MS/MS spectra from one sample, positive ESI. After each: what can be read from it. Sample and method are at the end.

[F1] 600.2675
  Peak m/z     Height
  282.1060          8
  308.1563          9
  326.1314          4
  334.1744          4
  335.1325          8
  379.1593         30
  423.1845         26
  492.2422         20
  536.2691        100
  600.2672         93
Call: C24H43N5NaO9S+; most likely C24H43N5O9S as [M+Na]+. No structure assigned. Class: Polypeptides. This ion alone may not settle the call. Confidence 0.90. Retention 1.8 min.

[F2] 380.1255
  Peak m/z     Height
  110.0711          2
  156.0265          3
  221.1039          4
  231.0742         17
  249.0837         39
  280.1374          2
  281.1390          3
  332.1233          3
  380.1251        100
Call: C15H23N3NaO5S+; most likely C15H23N3O5S as [M+Na]+. No structure assigned. Confidence 0.98. Retention 1.7 min.
Candidates for C15H23N3O5S [M+Na]+, with the chance of each: CSCCC(NC(=O)C1CCCN1C(=O)C1CCC(=O)N1)C(=O)O (in silico) 16%; Mullinamide B, CSCCC1NC(=O)C2CCCN2C(=O)C(CCC(=O)O)NC1=O 6%; something else 78%

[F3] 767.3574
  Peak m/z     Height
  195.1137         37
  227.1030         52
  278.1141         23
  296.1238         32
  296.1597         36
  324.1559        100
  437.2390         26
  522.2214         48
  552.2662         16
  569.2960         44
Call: C33H51N8O13+; most likely C33H50N8O13 as [M+H]+. No structure assigned. Confidence 0.93. Retention 2.1 min.

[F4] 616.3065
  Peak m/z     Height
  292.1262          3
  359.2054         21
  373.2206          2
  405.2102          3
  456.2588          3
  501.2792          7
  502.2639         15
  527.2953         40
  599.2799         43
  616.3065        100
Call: C27H43N7NaO8+; most likely C27H43N7O8 as [M+Na]+. No structure assigned. Class: Polypeptides. Confidence 1.00. Retention 1.9 min.

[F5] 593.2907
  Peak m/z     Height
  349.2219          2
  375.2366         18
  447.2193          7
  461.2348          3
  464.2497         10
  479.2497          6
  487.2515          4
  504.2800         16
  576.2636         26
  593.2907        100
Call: C25H42N6NaO9+; most likely C25H42N6O9 as [M+Na]+. No structure assigned. Confidence 0.98. Retention 1.8 min.

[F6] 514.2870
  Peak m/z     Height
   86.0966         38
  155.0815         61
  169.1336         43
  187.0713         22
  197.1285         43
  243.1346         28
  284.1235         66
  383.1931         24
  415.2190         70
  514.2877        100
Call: C23H40N5O8+; most likely C23H39N5O8 as [M+H]+. No structure assigned. Confidence 0.93. Retention 2.0 min.

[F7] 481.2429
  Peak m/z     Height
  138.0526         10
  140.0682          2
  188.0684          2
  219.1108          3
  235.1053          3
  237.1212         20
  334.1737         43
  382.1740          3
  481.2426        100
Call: C24H34N4NaO5+; most likely C24H34N4O5 as [M+Na]+. No structure assigned. Class: Polypeptides. Confidence 0.99. Retention 2.4 min.
Candidates for C24H34N4O5 [M+Na]+, with the chance of each: CC(C)C(N)C(=O)N1CCCC1C(=O)N1CCCC1C(=O)NC(Cc1ccccc1)C(=O)O (in silico) 22%; something else 78%

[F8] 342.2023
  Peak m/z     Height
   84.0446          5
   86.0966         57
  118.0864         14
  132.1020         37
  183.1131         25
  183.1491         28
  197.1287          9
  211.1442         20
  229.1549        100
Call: C16H28N3O5+; most likely C16H27N3O5 as [M+H]+. No structure assigned. Confidence 0.86. Retention 2.4 min.

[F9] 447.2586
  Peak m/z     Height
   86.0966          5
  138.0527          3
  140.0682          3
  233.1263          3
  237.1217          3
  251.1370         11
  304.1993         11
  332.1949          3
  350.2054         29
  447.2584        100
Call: C21H36N4NaO5+; most likely C21H36N4O5 as [M+Na]+. No structure assigned. This ion alone may not settle the call. Confidence 0.93. Retention 2.3 min.

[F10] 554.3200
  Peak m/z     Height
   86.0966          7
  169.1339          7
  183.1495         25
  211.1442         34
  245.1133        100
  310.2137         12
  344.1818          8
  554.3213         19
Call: C26H44N5O8+; most likely C26H43N5O8 as [M+H]+. No structure assigned. Confidence 0.96. Retention 2.1 min.
Candidates for C26H43N5O8 [M+H]+, with the chance of each: CC(C)CC(N)C(=O)N1CCCC1C(=O)NC(C(=O)N1CCCC1C(=O)NC(CCC(=O)O)C(=O)O)C(C)C (in silico) 9%; CCC(C)C(N)C(=O)N1CCCC1C(=O)NC(C(=O)N1CCCC1C(=O)NC(CCC(=O)O)C(=O)O)C(C)C (in silico) 3%; something else 88%

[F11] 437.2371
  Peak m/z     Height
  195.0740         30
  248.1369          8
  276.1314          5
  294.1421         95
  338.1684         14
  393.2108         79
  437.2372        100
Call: C19H34N4NaO6+; most likely C19H34N4O6 as [M+Na]+. No structure assigned. Class: Polypeptides. Confidence 1.00. Retention 1.8 min.
Candidates for C19H34N4O6 [M+Na]+, with the chance of each: CC(C)C(NC(=O)C(NC(=O)C1CCCN1C(=O)C(N)C(C)O)C(C)C)C(=O)O (in silico) 12%; CC(C)C(N)C(=O)N1CCCC1C(=O)NC(C(=O)NC(C(=O)O)C(C)C)C(C)O (in silico) 4%; something else 84%

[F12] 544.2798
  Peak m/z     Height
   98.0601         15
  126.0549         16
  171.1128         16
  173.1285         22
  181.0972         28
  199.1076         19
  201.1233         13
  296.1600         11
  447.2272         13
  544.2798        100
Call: C24H42N5O7S+; most likely C24H41N5O7S as [M+H]+. No structure assigned. Class: Polypeptides. Confidence 0.99. Retention 2.0 min.
Candidates for C24H41N5O7S [M+H]+, with the chance of each: CSCCC(NC(=O)C(NC(=O)C(NC(=O)C1CCCN1C(=O)C1CCCN1)C(C)O)C(C)C)C(=O)O (in silico) 22%; something else 78%

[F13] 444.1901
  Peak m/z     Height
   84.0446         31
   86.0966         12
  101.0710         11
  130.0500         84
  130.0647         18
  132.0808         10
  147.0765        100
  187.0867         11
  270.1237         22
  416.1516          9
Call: C21H26N5O6+; most likely C21H25N5O6 as [M+H]+. No structure assigned. Class: Carboxylic acids and derivatives. Confidence 0.99. Retention 2.1 min.
Candidates for C21H25N5O6 [M+H]+, with the chance of each: NC(=O)CCC(NC(=O)C(Cc1c[nH]c2ccccc12)NC(=O)C1CCC(=O)N1)C(=O)O (in silico) 19%; something else 81%

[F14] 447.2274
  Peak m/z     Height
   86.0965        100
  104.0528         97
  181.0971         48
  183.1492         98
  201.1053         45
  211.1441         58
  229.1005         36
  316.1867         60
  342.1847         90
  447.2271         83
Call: C19H35N4O6S+; most likely C19H34N4O6S as [M+H]+. No structure assigned. Confidence 0.94. Retention 1.7 min.
Candidates for C19H34N4O6S [M+H]+, with the chance of each: CCC(C)C(NC(=O)C1CCCN1C(=O)C(N)CCSC)C(=O)NC(CO)C(=O)O (in silico) 8%; CSCCC(N)C(=O)N1CCCC1C(=O)NC(CC(C)C)C(=O)NC(CO)C(=O)O (in silico) 6%; something else 86%

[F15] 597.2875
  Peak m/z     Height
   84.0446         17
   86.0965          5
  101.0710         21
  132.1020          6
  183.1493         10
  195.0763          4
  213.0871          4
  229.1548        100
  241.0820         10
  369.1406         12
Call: C26H41N6O10+; most likely C26H40N6O10 as [M+H]+. No structure assigned. Confidence 0.96. Retention 2.0 min.
Candidates for C26H40N6O10 [M+H]+, with the chance of each: CCC(C)C(NC(=O)C1CCCN1C(=O)C(CCC(N)=O)NC(=O)C(CCC(=O)O)NC(=O)C1CCC(=O)N1)C(=O)O (in silico) 11%; CC(C)CC(NC(=O)C1CCCN1C(=O)C(CCC(N)=O)NC(=O)C(CCC(=O)O)NC(=O)C1CCC(=O)N1)C(=O)O (in silico) 3%; something else 86%

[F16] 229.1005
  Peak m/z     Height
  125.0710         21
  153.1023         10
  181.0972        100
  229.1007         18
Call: Ion formula C10H17N2O2S+; adduct and structure open. Confidence 1.00. Retention 1.7 min.

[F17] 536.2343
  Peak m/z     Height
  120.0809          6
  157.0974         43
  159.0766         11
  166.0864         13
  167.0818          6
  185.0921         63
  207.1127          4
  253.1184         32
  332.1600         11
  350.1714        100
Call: C24H34N5O9+; most likely C24H33N5O9 as [M+H]+. No structure assigned. Class: Polypeptides. Confidence 0.98. Retention 2.1 min.
Candidates for C24H33N5O9 [M+H]+, with the chance of each: CC(NC(=O)C(N)CC(=O)O)C(=O)N1CCCC1C(=O)NC(CO)C(=O)NC(Cc1ccccc1)C(=O)O (in silico) 12%; CC(N)C(=O)NC(CC(=O)O)C(=O)N1CCCC1C(=O)NC(CO)C(=O)NC(Cc1ccccc1)C(=O)O (in silico) 6%; something else 82%

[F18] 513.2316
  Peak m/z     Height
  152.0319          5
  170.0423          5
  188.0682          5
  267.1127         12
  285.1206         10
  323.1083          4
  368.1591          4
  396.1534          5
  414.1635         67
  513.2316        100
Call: C24H34N4NaO7+; most likely C24H34N4O7 as [M+Na]+. No structure assigned. This ion alone may not settle the call. Confidence 0.92. Retention 2.4 min.

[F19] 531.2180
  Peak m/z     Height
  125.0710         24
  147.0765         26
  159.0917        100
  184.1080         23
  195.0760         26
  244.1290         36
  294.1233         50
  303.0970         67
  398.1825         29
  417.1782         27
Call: C24H31N6O8+; most likely C24H30N6O8 as [M+H]+. No structure assigned. Class: Polypeptides. Confidence 0.96. Retention 2.0 min.
Candidates for C24H30N6O8 [M+H]+, with the chance of each: NC(=O)CC(N)C(=O)N1CCCC1C(=O)NC(Cc1c[nH]c2ccccc12)C(=O)NC(CC(=O)O)C(=O)O (in silico) 22%; something else 78%

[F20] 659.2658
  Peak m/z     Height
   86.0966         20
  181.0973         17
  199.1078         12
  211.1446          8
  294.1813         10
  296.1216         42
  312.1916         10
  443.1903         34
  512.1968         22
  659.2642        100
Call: C28H40N6NaO11+; most likely C28H40N6O11 as [M+Na]+. No structure assigned. Class: Polypeptides. Confidence 0.90. Retention 2.2 min.

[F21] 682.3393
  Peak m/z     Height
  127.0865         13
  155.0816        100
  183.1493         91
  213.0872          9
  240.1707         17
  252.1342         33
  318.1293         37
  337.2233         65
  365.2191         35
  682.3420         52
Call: C30H48N7O11+; most likely C30H47N7O11 as [M+H]+. No structure assigned. Confidence 0.98. Retention 2.0 min.

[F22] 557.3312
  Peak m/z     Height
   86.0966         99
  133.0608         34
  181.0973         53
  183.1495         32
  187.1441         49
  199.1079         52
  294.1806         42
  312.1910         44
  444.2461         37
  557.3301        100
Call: C25H45N6O8+; most likely C25H44N6O8 as [M+H]+. No structure assigned. Confidence 1.00. Retention 2.1 min.

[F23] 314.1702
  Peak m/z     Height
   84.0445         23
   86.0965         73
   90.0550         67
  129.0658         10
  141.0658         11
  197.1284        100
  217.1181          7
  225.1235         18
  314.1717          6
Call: Ion formula C14H24N3O5+; adduct and structure open. Possibly formed in the source. Confidence 1.00. Retention 1.8 min.

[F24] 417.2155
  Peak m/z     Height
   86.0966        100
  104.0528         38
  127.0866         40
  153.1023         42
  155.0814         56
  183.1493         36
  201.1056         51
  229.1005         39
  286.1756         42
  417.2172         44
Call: C18H33N4O5S+; most likely C18H32N4O5S as [M+H]+. No structure assigned. Class: Polypeptides. Confidence 0.95. Retention 2.0 min.
Candidates for C18H32N4O5S [M+H]+, with the chance of each: CSCCC(N)C(=O)N1CCCC1C(=O)NC(CC(C)C)C(=O)NCC(=O)O (in silico) 12%; CCC(C)C(NC(=O)C1CCCN1C(=O)C(N)CCSC)C(=O)NCC(=O)O (in silico) 4%; something else 84%

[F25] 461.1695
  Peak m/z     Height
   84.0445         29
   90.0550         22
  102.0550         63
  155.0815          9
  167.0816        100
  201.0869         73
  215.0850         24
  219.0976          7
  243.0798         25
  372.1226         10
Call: C18H29N4O8S+; most likely C18H28N4O8S as [M+H]+. No structure assigned. Class: Polypeptides. Confidence 0.96. Retention 1.7 min.
Candidates, with the chance of each: CSCCC(NC(=O)C1CCC(=O)N1)C(=O)NC(CCC(=O)O)C(=O)NC(C)C(=O)O as [M+H]+ (in silico) 17%; CSCCC(NC(=O)C(N)CCC(=O)O)C(=O)NC(CCC(=O)O)C(=O)NC(C)C(=O)O as [M+H-H2O]+ (in silico) 3%; something else 80%

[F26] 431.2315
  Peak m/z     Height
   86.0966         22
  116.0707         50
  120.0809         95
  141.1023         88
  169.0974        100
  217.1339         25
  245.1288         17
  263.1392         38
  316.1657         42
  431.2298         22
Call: C22H31N4O5+; most likely C22H30N4O5 as [M+H]+. No structure assigned. Class: Polypeptides. Confidence 0.98. Retention 2.3 min.
Candidates for C22H30N4O5 [M+H]+, with the chance of each: CC(N)C(=O)N1CCCC1C(=O)NC(Cc1ccccc1)C(=O)N1CCCC1C(=O)O (in silico) 22%; something else 78%

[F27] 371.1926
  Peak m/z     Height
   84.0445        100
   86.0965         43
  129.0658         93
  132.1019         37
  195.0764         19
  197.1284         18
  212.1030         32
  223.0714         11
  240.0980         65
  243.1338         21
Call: C16H27N4O6+; most likely C16H26N4O6 as [M+H]+. No structure assigned. Confidence 0.82. Retention 1.9 min.
Candidates for C16H26N4O6 [M+H]+, with the chance of each: CC(C)CC(NC(=O)C(CCC(N)=O)NC(=O)C1CCC(=O)N1)C(=O)O (in silico) 9%; CCC(C)C(NC(=O)C(CCC(N)=O)NC(=O)C1CCC(=O)N1)C(=O)O (in silico) 3%; something else 88%

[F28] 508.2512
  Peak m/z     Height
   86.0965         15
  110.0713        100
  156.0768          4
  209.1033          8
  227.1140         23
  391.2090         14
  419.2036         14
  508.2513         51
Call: C22H34N7O7+; most likely C22H33N7O7 as [M+H]+. No structure assigned. Confidence 0.96. Retention 1.7 min.
Candidates for C22H33N7O7 [M+H]+, with the chance of each: CCC(C)C(NC(=O)CNC(=O)C1CCC(=O)N1)C(=O)NC(Cc1cnc[nH]1)C(=O)NC(C)C(=O)O (in silico) 21%; something else 79%

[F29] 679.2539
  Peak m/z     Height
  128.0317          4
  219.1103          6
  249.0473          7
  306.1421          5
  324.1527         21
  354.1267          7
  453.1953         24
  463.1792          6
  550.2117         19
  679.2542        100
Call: C27H40N6NaO13+; most likely C27H40N6O13 as [M+Na]+. No structure assigned. Confidence 0.96. Retention 1.8 min.

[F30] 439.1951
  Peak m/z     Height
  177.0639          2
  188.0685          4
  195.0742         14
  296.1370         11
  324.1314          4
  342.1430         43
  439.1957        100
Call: C21H28N4NaO5+; most likely C21H28N4O5 as [M+Na]+. No structure assigned. Confidence 1.00. Retention 2.3 min.
Candidates for C21H28N4O5 [M+Na]+, with the chance of each: NCC(=O)N1CCCC1C(=O)NC(Cc1ccccc1)C(=O)N1CCCC1C(=O)O (in silico) 16%; something else 84%

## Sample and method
The study covers: Pseudomonas, Bacillus
Mass spectrometer: Q Exactive
Medium: LB
Strain: 1606
Time: 96 hours
Data set: Pseud Bac timecourse
